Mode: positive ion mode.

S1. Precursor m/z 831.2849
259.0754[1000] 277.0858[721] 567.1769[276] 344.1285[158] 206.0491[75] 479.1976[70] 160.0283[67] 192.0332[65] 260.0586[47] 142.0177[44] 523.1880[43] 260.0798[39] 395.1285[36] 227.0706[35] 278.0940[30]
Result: Unassigned. Observed at 96 s.

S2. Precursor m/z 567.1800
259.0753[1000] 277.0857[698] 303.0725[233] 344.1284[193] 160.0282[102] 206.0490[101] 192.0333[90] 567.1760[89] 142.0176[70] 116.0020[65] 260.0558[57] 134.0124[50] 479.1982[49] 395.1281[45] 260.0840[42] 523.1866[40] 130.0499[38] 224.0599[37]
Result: No confident match or formula. Observed at 96 s.

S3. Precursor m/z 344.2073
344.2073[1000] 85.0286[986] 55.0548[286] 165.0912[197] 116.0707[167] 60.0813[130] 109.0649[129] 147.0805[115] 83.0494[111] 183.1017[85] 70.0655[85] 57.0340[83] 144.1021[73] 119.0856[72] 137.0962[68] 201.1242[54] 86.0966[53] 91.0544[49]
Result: Lipid: CAR 10:2;O2 (C17H29NO6, [M+H]+). Observed at 96 s.
Peak assignments: 344.2073 precursor; 183.1017 C10H15O3+; 165.0912 C10H13O2+; 147.0805 C10H11O+; 144.1021 C7H14NO2+; 137.0962 C9H13O+; 119.0856 C9H11+; 116.0707 C5H10NO2+; 109.0649 C7H9O+; 91.0544 C7H7+; 86.0966 C5H12N+; 85.0286 C4H5O2+; 83.0494 C5H7O+; 70.0655 C4H8N+; 60.0813 C3H10N+; 57.0340 C3H5O+; 55.0548 C4H7+

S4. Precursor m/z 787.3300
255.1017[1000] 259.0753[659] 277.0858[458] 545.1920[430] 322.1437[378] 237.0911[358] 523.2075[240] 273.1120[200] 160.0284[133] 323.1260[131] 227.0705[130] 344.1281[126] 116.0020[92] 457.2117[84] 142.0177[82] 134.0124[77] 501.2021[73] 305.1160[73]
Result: Unassigned. Observed at 106 s.

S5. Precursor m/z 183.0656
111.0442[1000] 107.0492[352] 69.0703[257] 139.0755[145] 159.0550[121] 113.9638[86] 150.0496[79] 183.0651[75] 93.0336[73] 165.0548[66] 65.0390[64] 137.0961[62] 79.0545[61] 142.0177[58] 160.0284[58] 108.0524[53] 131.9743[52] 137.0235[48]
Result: Likely formula C9H10O4 ([M+H]+, ion C9H11O4+). Observed at 107 s.
Peak assignments: 183.0651 precursor; 165.0548 C9H9O3+; 139.0755 C8H11O2+; 137.0235 C7H5O3+; 111.0442 C6H7O2+; 107.0492 C7H7O+; 93.0336 C6H5O+; 79.0545 C6H7+; 69.0703 C5H9+; 65.0390 C5H5+

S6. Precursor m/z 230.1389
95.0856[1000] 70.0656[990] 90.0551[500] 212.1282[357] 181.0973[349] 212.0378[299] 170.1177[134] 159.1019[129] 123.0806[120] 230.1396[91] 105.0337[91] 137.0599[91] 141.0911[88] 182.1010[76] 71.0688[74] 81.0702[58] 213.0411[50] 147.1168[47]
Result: Likely formula C11H19NO4 ([M+H]+, ion C11H20NO4+). Likely class: Carboxylic acids and derivatives. Observed at 109 s.
Peak assignments: 230.1396 precursor; 212.1282 C11H18NO3+; 170.1177 C9H16NO2+; 159.1019 C8H15O3+; 141.0911 C8H13O2+; 137.0599 C8H9O2+; 123.0806 C8H11O+; 105.0337 C7H5O+; 95.0856 C7H11+; 90.0551 C3H8NO2+; 81.0702 C6H9+; 70.0656 C4H8N+

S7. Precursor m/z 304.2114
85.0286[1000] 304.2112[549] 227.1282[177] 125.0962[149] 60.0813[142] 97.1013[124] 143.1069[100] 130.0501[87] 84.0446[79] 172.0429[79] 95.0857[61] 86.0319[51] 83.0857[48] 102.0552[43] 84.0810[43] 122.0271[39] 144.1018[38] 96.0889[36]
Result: [M+H]+ of CAR 8:0;O, C15H29NO5 (rule-based lipid annotation). Observed at 109 s.
Peak assignments: 304.2112 precursor; 227.1282 C12H19O4+; 143.1069 C8H15O2+; 130.0501 C5H8NO3+; 125.0962 C8H13O+; 102.0552 C4H8NO2+; 97.1013 C7H13+; 95.0857 C7H11+; 85.0286 C4H5O2+; 84.0810 C5H10N+; 84.0446 C4H6NO+; 83.0857 C6H11+; 60.0813 C3H10N+

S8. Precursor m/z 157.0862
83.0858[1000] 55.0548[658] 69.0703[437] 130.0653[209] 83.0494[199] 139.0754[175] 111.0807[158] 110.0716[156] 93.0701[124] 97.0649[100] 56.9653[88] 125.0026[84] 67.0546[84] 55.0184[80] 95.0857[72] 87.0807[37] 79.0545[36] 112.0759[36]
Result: Composition C8H13O3+; not identified further. Observed at 109 s.
Peak assignments: 139.0754 C8H11O2+; 111.0807 C7H11O+; 97.0649 C6H9O+; 95.0857 C7H11+; 93.0701 C7H9+; 83.0858 C6H11+; 83.0494 C5H7O+; 69.0703 C5H9+; 67.0546 C5H7+; 55.0548 C4H7+; 55.0184 C3H3O+

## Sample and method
Organism or sample type: Homo sapiens
Mass spectrometer: Q Exactive
This injection: extract: methanol; clinical group: healthy; material: urine; method: C18 positive ESI, Q Exactive
Dataset: Amerindians UrbanizationGradient
MassIVE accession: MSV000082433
